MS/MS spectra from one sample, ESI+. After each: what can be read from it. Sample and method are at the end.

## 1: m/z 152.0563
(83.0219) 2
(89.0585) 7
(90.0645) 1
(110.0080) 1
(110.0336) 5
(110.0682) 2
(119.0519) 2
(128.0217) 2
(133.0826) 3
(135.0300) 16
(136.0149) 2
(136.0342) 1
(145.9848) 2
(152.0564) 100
The ion is C5H6N5O+. (p = 0.95). Retention 0.5 min.
Annotated peaks: m/z 110.0336 C4H4N3O+ (loss of CH2N2); m/z 135.0300 C5H3N4O+ (loss of NH3); m/z 152.0564 precursor

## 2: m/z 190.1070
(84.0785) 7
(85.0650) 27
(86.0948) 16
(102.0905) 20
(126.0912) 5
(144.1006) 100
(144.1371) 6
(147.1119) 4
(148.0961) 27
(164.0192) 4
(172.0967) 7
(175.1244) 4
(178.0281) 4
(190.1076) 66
The ion is C8H16NO4+. (p = 1.00). Retention 0.6 min.
Annotated peaks: m/z 85.0650 C5H9O+; m/z 102.0905 C5H12NO+ (loss of C3H4O3); m/z 126.0912 C7H12NO+ (loss of CH2O2 + H2O); m/z 144.1006 C7H14NO2+ (loss of CH2O2); m/z 148.0961 C6H14NO3+ (loss of C2H2O); m/z 172.0967 C8H14NO3+ (loss of H2O); m/z 190.1076 precursor

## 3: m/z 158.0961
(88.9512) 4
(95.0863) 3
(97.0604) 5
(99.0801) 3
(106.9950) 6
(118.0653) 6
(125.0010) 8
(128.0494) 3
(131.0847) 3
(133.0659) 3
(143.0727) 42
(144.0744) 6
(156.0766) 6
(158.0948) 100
The ion is C11H12N+. Possibly formed in the source. (p = 0.91). Retention 2.3 min.
Annotated peaks: m/z 118.0653 C8H8N+ (loss of C3H4); m/z 128.0494 C9H6N+ (loss of C2H6); m/z 131.0847 C10H11+ (loss of HCN); m/z 143.0727 C10H9N+•; m/z 158.0948 precursor

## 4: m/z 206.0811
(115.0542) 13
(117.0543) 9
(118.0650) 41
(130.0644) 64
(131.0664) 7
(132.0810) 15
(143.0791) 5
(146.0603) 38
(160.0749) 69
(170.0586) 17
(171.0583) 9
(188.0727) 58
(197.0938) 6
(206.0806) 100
[M+H]+, C11H11NO3, O=C(O)C(O)Cc1c[nH]c2ccccc12, Indolelactic acid [level 2]. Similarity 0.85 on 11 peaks. Retention 2.8 min.
Annotated peaks: m/z 115.0542 C9H7+ (loss of C2H5NO3); m/z 118.0650 C8H8N+ from *c1c[nH]c2ccccc12; m/z 130.0644 C9H8N+ indolylmethyl (quinolinium); m/z 132.0810 C9H10N+ from *Cc1c[nH]c2ccccc12; m/z 146.0603 C9H8NO+ (loss of C2H4O2); m/z 160.0749 C10H10NO+ (loss of CH2O2); m/z 170.0586 C11H8NO+ (loss of 2 H2O); m/z 206.0806 precursor

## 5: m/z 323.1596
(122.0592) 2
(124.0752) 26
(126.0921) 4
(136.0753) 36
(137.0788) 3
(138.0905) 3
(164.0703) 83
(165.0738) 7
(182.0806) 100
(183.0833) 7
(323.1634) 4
Ion formula probably C16H23N2O5+. (p = 0.51). Retention 2.8 min.
Annotated peaks: m/z 124.0752 C7H10NO+; m/z 136.0753 C8H10NO+; m/z 164.0703 C9H10NO2+; m/z 182.0806 C9H12NO3+

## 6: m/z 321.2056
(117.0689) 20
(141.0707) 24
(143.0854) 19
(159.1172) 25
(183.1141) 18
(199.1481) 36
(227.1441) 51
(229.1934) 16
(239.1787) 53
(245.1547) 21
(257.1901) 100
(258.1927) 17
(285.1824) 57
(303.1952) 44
The ion is C19H29O4+. Another ion of the same compound would help confirm this. (p = 0.96). Retention 3.8 min.
Annotated peaks: m/z 117.0689 C9H9+; m/z 143.0854 C11H11+; m/z 159.1172 C12H15+; m/z 199.1481 C15H19+; m/z 229.1934 C17H25+ (loss of C2H4O4); m/z 239.1787 C18H23+ (loss of CH6O4); m/z 257.1901 C18H25O+ (loss of CH2O2 + H2O); m/z 303.1952 C19H27O3+ (loss of H2O)

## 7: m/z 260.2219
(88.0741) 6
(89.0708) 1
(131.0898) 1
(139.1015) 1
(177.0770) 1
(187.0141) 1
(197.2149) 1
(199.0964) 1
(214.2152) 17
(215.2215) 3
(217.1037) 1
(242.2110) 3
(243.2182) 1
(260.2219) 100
C14H30NO3+; most likely C14H29NO3 as [M+H]+. No structure assigned. (p = 0.96). Retention 4.1 min.
Annotated peaks: m/z 214.2152 C13H28NO+ (loss of CH2O2); m/z 242.2110 C14H28NO2+ (loss of H2O); m/z 260.2219 precursor
Ranked candidates for C14H29NO3 [M+H]+: 2-(decylamino)-4-hydroxybutanoic acid, CCCCCCCCCCNC(CCO)C(=O)O 12%; 2-(2-hydroxyethylamino)dodecanoic acid, CCCCCCCCCCC(NCCO)C(=O)O 9%; CCCCCCCCCCN(CCO)CC(=O)O (in silico) 4%; something else 75%

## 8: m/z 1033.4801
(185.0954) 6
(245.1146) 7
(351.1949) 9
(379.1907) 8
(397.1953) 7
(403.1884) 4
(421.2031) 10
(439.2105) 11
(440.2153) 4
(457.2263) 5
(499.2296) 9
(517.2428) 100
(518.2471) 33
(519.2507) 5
The ion is C56H73O18+. (p = 0.97). Retention 4.3 min.
Annotated peaks: m/z 185.0954 C13H13O+; m/z 351.1949 C23H27O3+; m/z 379.1907 C24H27O4+; m/z 397.1953 C31H25+; m/z 403.1884 C26H27O4+; m/z 439.2105 C26H31O6+; m/z 457.2263 C19H37O12+; m/z 499.2296 C28H35O8+; m/z 517.2428 C28H37O9+

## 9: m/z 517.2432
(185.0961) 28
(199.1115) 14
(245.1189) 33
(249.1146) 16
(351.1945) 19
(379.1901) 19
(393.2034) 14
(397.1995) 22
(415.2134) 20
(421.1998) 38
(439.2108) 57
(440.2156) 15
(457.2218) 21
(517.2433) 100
C28H37O9+; most likely C28H36O9 as [M+H]+. No structure assigned. (p = 0.95). Retention 4.3 min.
Annotated peaks: m/z 185.0961 C13H13O+; m/z 199.1115 C14H15O+; m/z 351.1945 C23H27O3+; m/z 379.1901 C24H27O4+; m/z 393.2034 C25H29O4+; m/z 397.1995 C24H29O5+; m/z 421.1998 C26H29O5+ (loss of C2H8O4); m/z 439.2108 C26H31O6+ (loss of C2H6O3); m/z 457.2218 C26H33O7+ (loss of C2H4O2); m/z 517.2433 precursor

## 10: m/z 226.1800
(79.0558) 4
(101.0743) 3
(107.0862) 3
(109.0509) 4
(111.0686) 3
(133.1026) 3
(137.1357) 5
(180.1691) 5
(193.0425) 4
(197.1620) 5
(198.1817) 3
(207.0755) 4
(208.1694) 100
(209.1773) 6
The ion is C13H24NO2+. (p = 0.96). Retention 4.3 min.
Annotated peaks: m/z 208.1694 C13H22NO+ (loss of H2O)

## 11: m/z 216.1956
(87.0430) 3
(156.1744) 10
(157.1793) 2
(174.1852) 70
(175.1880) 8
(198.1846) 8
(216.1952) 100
C12H26NO2+; most likely C12H25NO2 as [M+H]+. No structure assigned. Likely class: Carboxylic acids and derivatives. (p = 1.00). Retention 4.5 min.
Annotated peaks: m/z 87.0430 C4H7O2+; m/z 156.1744 C10H22N+ (loss of C2H4O2); m/z 174.1852 C10H24NO+ (loss of C2H2O); m/z 198.1846 C12H24NO+ (loss of H2O); m/z 216.1952 precursor
Ranked candidates for C12H25NO2 [M+H]+: CCCCCCCCN(CCO)C(C)=O (in silico) 20%; something else 80%

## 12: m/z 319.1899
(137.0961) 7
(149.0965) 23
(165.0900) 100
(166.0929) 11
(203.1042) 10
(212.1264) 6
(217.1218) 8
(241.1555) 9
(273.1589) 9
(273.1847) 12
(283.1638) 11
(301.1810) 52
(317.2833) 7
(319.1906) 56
The ion is C19H27O4+. (p = 0.99). Retention 4.6 min.
Annotated peaks: m/z 137.0961 C9H13O+; m/z 149.0965 C10H13O+; m/z 165.0900 C10H13O2+; m/z 217.1218 C14H17O2+; m/z 273.1847 C18H25O2+ (loss of CH2O2); m/z 319.1906 precursor

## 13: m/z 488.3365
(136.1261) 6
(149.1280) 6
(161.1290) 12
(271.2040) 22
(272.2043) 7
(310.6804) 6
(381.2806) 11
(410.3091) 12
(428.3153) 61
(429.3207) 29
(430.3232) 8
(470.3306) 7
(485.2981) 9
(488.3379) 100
The ion is C29H46NO5+. (p = 0.98). Retention 4.7 min.
Annotated peaks: m/z 271.2040 C19H27O+; m/z 428.3153 C27H42NO3+ (loss of C2H4O2); m/z 488.3379 precursor

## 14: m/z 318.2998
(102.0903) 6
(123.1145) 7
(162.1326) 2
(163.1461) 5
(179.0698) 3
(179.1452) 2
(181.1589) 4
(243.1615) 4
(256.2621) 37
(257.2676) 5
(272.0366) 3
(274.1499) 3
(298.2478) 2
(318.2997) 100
The ion is C18H40NO3+. (p = 0.97). Retention 5.0 min.
Annotated peaks: m/z 102.0903 C5H12NO+; m/z 256.2621 C16H34NO+ (loss of C2H6O2); m/z 318.2997 precursor

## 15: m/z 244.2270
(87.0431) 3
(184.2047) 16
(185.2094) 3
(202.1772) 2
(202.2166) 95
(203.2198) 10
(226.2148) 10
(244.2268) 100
C14H30NO2+; most likely C14H29NO2 as [M+H]+. No structure assigned. Likely class: Carboxylic acids and derivatives. (p = 0.98). Retention 5.3 min.
Annotated peaks: m/z 184.2047 C12H26N+ (loss of C2H4O2); m/z 202.2166 C12H28NO+ (loss of C2H2O); m/z 226.2148 C14H28NO+ (loss of H2O); m/z 244.2268 precursor
Ranked candidates for C14H29NO2 [M+H]+: CCCCCCCCCCN(CCO)C(C)=O (in silico) 21%; something else 79%

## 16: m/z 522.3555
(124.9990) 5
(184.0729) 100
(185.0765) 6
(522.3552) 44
The ion is C26H53NO7P+. (p = 1.00). Retention 5.9 min.
Annotated peaks: m/z 124.9990 C2H6O4P+; m/z 184.0729 C5H15NO4P+; m/z 522.3552 precursor

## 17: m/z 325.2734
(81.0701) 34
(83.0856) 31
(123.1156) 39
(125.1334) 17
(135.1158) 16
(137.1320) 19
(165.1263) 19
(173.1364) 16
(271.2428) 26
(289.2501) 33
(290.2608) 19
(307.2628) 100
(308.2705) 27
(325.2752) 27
The ion is C20H37O3+. (p = 0.99). Retention 6.1 min.
Annotated peaks: m/z 81.0701 C6H9+; m/z 83.0856 C6H11+; m/z 123.1156 C9H15+; m/z 135.1158 C10H15+; m/z 137.1320 C10H17+; m/z 165.1263 C11H17O+; m/z 307.2628 C20H35O2+ (loss of H2O); m/z 325.2752 precursor

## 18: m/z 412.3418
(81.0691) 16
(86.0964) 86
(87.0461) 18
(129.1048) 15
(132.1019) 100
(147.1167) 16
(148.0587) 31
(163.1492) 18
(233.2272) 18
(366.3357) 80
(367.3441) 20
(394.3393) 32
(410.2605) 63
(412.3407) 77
The ion is C24H46NO4+. (p = 0.98). Retention 6.7 min.
Annotated peaks: m/z 81.0691 C6H9+; m/z 86.0964 C5H12N+; m/z 132.1019 C6H14NO2+; m/z 147.1167 C11H15+; m/z 366.3357 C23H44NO2+ (loss of CH2O2); m/z 412.3407 precursor

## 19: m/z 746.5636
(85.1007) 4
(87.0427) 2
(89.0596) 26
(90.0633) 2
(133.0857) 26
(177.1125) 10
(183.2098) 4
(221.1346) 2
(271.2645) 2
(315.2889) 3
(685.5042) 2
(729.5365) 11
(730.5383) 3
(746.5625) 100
C37H80NO13+; most likely C37H76O13 as [M+NH4]+. No structure assigned. Likely class: Organooxygen compounds. (p = 0.95). Retention 6.8 min.
Annotated peaks: m/z 85.1007 C6H13+; m/z 89.0596 C4H9O2+; m/z 133.0857 C6H13O3+; m/z 177.1125 C8H17O4+; m/z 183.2098 C13H27+; m/z 315.2889 C19H39O3+; m/z 729.5365 C37H77O13+ (loss of NH3); m/z 746.5625 precursor
Ranked candidates for C37H76O13 [M+NH4]+: CCCCCCCCCCCCCOCCOCCOCCOCCOCCOCCOCCOCCOCCOCCOCCOCCO 34%; CC(C)CCCCCCCCCCOCCOCCOCCOCCOCCOCCOCCOCCOCCOCCOCCOCCO 6%; something else 60%

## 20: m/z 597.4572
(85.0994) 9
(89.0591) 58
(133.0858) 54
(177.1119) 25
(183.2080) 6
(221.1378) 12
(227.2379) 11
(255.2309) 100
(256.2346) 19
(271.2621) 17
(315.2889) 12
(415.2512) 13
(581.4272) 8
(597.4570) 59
C31H65O10+; most likely C31H64O10 as [M+H]+. No structure assigned. (p = 0.91). Retention 6.9 min.
Annotated peaks: m/z 89.0591 C4H9O2+; m/z 133.0858 C6H13O3+; m/z 177.1119 C8H17O4+; m/z 221.1378 C10H21O5+; m/z 255.2309 C16H31O2+; m/z 271.2621 C17H35O2+; m/z 315.2889 C19H39O3+; m/z 415.2512 C18H39O10+; m/z 597.4570 precursor
Ranked candidates for C31H64O10 [M+H]+: CCCCCCCCCCCCCOCCOCCOCCOCCOCCOCCOCCOCCOCCO 32%; CC(C)CCCCCCCCCCOCCOCCOCCOCCOCCOCCOCCOCCOCCO 5%; CCCCCCCCCCC(C)COCCOCCOCCOCCOCCOCCOCCOCCOCCO 4%; something else 59%

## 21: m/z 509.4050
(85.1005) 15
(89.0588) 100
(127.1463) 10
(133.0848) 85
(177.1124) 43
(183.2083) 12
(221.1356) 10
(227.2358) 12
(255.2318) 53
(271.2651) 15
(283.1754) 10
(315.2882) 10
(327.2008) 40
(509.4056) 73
C27H57O8+; most likely C27H56O8 as [M+H]+. No structure assigned. (p = 0.94). Retention 6.9 min.
Annotated peaks: m/z 85.1005 C6H13+; m/z 227.2358 C15H31O+; m/z 255.2318 C16H31O2+; m/z 283.1754 C12H27O7+; m/z 315.2882 C19H39O3+; m/z 327.2008 C14H31O8+; m/z 509.4056 precursor
Ranked candidates for C27H56O8 [M+H]+: CCCCCCCCCCCCCOCCOCCOCCOCCOCCOCCOCCO 20%; CC(C)CCCCCCCCCCOCCOCCOCCOCCOCCOCCOCCO 5%; something else 75%

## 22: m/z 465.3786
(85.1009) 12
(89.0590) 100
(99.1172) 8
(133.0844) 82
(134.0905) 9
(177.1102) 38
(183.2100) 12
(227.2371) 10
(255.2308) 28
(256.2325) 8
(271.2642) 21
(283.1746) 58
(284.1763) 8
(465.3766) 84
C25H53O7+; most likely C25H52O7 as [M+H]+. No structure assigned. (p = 0.96). Retention 6.9 min.
Annotated peaks: m/z 85.1009 C6H13+; m/z 99.1172 C7H15+; m/z 183.2100 C13H27+; m/z 227.2371 C15H31O+; m/z 255.2308 C16H31O2+; m/z 283.1746 C12H27O7+; m/z 465.3766 precursor
Ranked candidates for C25H52O7 [M+H]+: CCCCCCCCCCCCCOCCOCCOCCOCCOCCOCCO 34%; CC(C)CCCCCCCCCCOCCOCCOCCOCCOCCOCCO 13%; something else 53%

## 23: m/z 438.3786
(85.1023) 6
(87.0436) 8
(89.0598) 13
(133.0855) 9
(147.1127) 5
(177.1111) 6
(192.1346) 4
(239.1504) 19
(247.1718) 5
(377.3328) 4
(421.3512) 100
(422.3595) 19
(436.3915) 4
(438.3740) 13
C23H52NO6+; most likely C23H48O6 as [M+NH4]+. No structure assigned. (p = 0.92). Retention 7.0 min.
Annotated peaks: m/z 87.0436 C4H7O2+; m/z 421.3512 C23H49O6+ (loss of NH3); m/z 438.3740 precursor
Ranked candidates for C23H48O6 [M+NH4]+: 2-[2-[2-[2-(2-tridecoxyethoxy)ethoxy]ethoxy]ethoxy]ethanol, CCCCCCCCCCCCCOCCOCCOCCOCCOCCO 37%; CCCCCCCCCCC(C)COCCOCCOCCOCCOCCO (in silico) 3%; something else 60%

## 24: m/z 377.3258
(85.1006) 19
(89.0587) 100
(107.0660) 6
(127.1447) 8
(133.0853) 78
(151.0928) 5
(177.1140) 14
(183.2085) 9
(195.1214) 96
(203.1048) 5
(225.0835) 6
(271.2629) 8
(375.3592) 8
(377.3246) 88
C21H45O5+; most likely C21H44O5 as [M+H]+. No structure assigned. (p = 0.95). Retention 7.0 min.
Annotated peaks: m/z 85.1006 C6H13+; m/z 195.1214 C8H19O5+; m/z 271.2629 C17H35O2+; m/z 377.3246 precursor
Ranked candidates for C21H44O5 [M+H]+: 2-[2-[2-(2-tridecoxyethoxy)ethoxy]ethoxy]ethanol, CCCCCCCCCCCCCOCCOCCOCCOCCO 43%; 2-[2-[2-[2-(11-methyldodecoxy)ethoxy]ethoxy]ethoxy]ethanol, CC(C)CCCCCCCCCCOCCOCCOCCOCCO 5%; something else 52%

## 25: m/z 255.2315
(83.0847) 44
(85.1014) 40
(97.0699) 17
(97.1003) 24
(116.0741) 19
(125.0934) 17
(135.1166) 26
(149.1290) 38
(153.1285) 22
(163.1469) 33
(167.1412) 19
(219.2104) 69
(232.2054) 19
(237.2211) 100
The ion is C16H31O2+. (p = 1.00). Retention 7.1 min.
Annotated peaks: m/z 83.0847 C6H11+; m/z 85.1014 C6H13+; m/z 97.1003 C7H13+; m/z 135.1166 C10H15+; m/z 219.2104 C16H27+ (loss of 2 H2O); m/z 237.2211 C16H29O+ (loss of H2O)

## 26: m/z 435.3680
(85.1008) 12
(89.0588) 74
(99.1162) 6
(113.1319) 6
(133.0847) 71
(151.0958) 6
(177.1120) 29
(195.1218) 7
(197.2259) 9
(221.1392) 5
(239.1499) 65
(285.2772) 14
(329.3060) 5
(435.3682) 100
C24H51O6+; most likely C24H50O6 as [M+H]+. No structure assigned. (p = 0.99). Retention 7.3 min.
Annotated peaks: m/z 85.1008 C6H13+; m/z 99.1162 C7H15+; m/z 113.1319 C8H17+; m/z 151.0958 C6H15O4+; m/z 195.1218 C8H19O5+; m/z 197.2259 C14H29+; m/z 285.2772 C18H37O2+; m/z 435.3682 precursor
Ranked candidates for C24H50O6 [M+H]+: CCCCCCCCCCCCCCOCCOCCOCCOCCOCCO 47%; something else 53%

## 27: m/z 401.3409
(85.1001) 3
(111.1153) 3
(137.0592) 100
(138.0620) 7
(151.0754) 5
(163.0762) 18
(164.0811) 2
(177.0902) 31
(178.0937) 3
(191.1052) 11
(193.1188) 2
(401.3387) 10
The ion is C27H45O2+. (p = 0.99). Retention 7.6 min.
Annotated peaks: m/z 137.0592 C8H9O2+; m/z 151.0754 C9H11O2+; m/z 177.0902 C11H13O2+; m/z 191.1052 C12H15O2+; m/z 401.3387 precursor
Ranked candidates for C27H44O2 [M+H]+: CC(=CCCC1(C)CCc2cc(O)cc(C)c2O1)CCCC(C)CCCC(C)C 30%; something else 70%

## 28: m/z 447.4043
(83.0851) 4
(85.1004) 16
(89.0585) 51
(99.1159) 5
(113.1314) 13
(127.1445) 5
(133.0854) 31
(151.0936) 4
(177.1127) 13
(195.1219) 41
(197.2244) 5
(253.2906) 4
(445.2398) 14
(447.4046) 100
C26H55O5+; most likely C26H54O5 as [M+H]+. No structure assigned. (p = 0.92). Retention 8.5 min.
Annotated peaks: m/z 83.0851 C6H11+; m/z 85.1004 C6H13+; m/z 99.1159 C7H15+; m/z 113.1314 C8H17+; m/z 195.1219 C8H19O5+; m/z 447.4046 precursor
Ranked candidates for C26H54O5 [M+H]+: 2-[2-[2-(2-octadecoxyethoxy)ethoxy]ethoxy]ethanol, CCCCCCCCCCCCCCCCCCOCCOCCOCCOCCO 49%; something else 51%

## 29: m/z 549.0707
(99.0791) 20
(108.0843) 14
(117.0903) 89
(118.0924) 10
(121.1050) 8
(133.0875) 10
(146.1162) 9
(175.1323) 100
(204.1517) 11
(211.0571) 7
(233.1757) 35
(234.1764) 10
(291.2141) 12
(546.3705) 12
Not annotated. Retention 8.7 min.

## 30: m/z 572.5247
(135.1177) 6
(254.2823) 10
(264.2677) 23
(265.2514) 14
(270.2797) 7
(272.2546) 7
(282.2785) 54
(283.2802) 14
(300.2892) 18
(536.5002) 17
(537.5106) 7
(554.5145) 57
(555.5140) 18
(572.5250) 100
C34H70NO5+; most likely C34H69NO5 as [M+H]+. No structure assigned. (p = 0.96). Retention 9.2 min.
Annotated peaks: m/z 254.2823 C17H36N+; m/z 264.2677 C18H34N+; m/z 265.2514 C18H33O+; m/z 282.2785 C18H36NO+; m/z 300.2892 C18H38NO2+; m/z 536.5002 C34H66NO3+ (loss of 2 H2O); m/z 554.5145 C34H68NO4+ (loss of H2O); m/z 572.5250 precursor

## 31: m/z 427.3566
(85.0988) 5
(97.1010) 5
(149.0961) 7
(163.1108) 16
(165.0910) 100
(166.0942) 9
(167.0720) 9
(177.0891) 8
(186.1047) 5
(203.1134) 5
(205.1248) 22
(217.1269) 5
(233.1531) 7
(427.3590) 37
C29H47O2+; most likely C29H46O2 as [M+H]+. No structure assigned. (p = 0.94). Retention 9.3 min.
Annotated peaks: m/z 97.1010 C7H13+; m/z 149.0961 C10H13O+; m/z 163.1108 C11H15O+; m/z 165.0910 C10H13O2+; m/z 233.1531 C15H21O2+; m/z 427.3590 precursor
Ranked candidates for C29H46O2 [M+H]+: CC(C)=CCCC(C)=CCCC(C)CCCC1(C)CCc2c(C)c(O)c(C)c(C)c2O1 30%; Cc1c(C)c2c(c(C)c1O)CCC(C)(CCCC(C)CC=CC(C)C=CCC(C)C)O2 6%; CC(C)=CCCC(C)CCCC(C)=CCCC1(C)CCc2c(C)c(O)c(C)c(C)c2O1 (in silico) 3%; something else 61%

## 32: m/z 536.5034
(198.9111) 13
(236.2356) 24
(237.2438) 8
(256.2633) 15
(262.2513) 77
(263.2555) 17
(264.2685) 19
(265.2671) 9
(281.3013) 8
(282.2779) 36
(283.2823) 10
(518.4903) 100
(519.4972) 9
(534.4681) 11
The ion is C34H66NO3+. (p = 1.00). Retention 9.4 min.
Annotated peaks: m/z 236.2356 C16H30N+; m/z 256.2633 C16H34NO+; m/z 262.2513 C18H32N+; m/z 264.2685 C18H34N+; m/z 282.2779 C18H36NO+; m/z 518.4903 C34H64NO2+ (loss of H2O)

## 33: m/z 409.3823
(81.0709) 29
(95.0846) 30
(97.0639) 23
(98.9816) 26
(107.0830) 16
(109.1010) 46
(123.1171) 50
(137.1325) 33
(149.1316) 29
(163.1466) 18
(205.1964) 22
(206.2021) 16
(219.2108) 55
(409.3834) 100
The ion is C30H49+. (p = 0.97). Retention 9.4 min.
Annotated peaks: m/z 95.0846 C7H11+; m/z 109.1010 C8H13+; m/z 123.1171 C9H15+; m/z 137.1325 C10H17+; m/z 149.1316 C11H17+; m/z 163.1466 C12H19+; m/z 219.2108 C16H27+; m/z 409.3834 precursor

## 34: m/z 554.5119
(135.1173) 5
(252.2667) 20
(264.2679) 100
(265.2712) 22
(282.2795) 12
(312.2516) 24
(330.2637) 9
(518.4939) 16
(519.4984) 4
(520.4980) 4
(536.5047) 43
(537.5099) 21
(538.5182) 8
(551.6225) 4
C34H68NO4+; most likely C34H67NO4 as [M+H]+. No structure assigned. Likely class: Sphingolipids. (p = 0.98). Retention 9.5 min.
Annotated peaks: m/z 135.1173 C10H15+; m/z 252.2667 C17H34N+; m/z 264.2679 C18H34N+; m/z 312.2516 C18H34NO3+; m/z 330.2637 C18H36NO4+

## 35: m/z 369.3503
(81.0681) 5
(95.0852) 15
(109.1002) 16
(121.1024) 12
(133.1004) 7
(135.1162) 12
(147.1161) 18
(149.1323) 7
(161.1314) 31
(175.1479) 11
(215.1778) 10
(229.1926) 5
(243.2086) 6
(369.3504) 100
The ion is C27H45+. Likely class: Steroids and steroid derivatives. (p = 1.00). Retention 9.6 min.
Annotated peaks: m/z 95.0852 C7H11+; m/z 109.1002 C8H13+; m/z 133.1004 C10H13+; m/z 135.1162 C10H15+; m/z 147.1161 C11H15+; m/z 149.1323 C11H17+; m/z 161.1314 C12H17+; m/z 175.1479 C13H19+; m/z 215.1778 C16H23+; m/z 369.3504 precursor

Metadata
Source: Homo sapiens
MS platform: maXis impact HD
Preparation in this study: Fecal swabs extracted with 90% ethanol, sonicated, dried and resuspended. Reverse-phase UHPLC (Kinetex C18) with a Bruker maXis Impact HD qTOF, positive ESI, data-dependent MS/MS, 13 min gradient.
Extract: 90% ethanol-water
Method: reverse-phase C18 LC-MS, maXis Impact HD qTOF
Material: stool (fecal swab)
Title: American Gut Phase 1 - Metabolomics
